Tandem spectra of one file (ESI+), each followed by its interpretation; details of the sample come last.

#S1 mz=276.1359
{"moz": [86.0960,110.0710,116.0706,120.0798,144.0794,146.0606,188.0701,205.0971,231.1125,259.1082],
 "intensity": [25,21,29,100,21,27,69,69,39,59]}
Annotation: Composition C14H18N3O3+; not identified further. Confidence 0.99. Elutes at 71 s.
Annotated peaks: 259.1082 = C14H15N2O3+ (loss of NH3); 231.1125 = C13H15N2O2+ (loss of CH3NO); 205.0971 = C11H13N2O2+ (loss of C3H5NO); 188.0701 = C11H10NO2+ (loss of C3H8N2O); 146.0606 = C9H8NO+; 144.0794 = C10H10N+; 116.0706 = C5H10NO2+; 110.0710 = C5H8N3+; 86.0960 = C5H12N+

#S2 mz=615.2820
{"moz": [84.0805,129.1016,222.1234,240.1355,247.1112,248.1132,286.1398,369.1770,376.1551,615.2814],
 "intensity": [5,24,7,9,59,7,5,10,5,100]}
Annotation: Likely formula C26H42N6O9S ([M+H]+, ion C26H43N6O9S+). Confidence 0.95. Elutes at 75 s.
Annotated peaks: 615.2814 = C26H43N6O9S+ (precursor); 222.1234 = C11H16N3O2+; 84.0805 = C5H10N+
Candidates for C26H42N6O9S [M+H]+, with the chance of each: CSCCC(NC(=O)C1CCCN1C(=O)C(CCC(=O)O)NC(=O)C(CCCCN)NC(=O)C1CCC(=O)N1)C(=O)O (in silico) 23%; other 77%

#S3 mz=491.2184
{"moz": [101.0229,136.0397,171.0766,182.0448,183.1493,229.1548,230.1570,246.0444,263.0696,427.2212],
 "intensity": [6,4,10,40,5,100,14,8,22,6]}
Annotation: Likely formula C20H34N4O8S ([M+H]+, ion C20H35N4O8S+). Likely class: Polypeptides. Confidence 0.97. Elutes at 75 s.
Annotated peaks: 229.1548 = C11H21N2O3+; 183.1493 = C10H19N2O+; 182.0448 = C8H8NO4+; 171.0766 = C7H11N2O3+; 101.0229 = C4H5O3+

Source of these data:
Organism listed for the study: Homo sapiens
Acquired on: maXis
Strain: Streptococcus sobrinus W1703
Medium: reinforced clostridial medium
Method: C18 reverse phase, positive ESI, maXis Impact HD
Material: culture supernatant
Extract: SPE, 100% methanol elution
Setting: aerobic
Data set: HMP cultures full set
Accession: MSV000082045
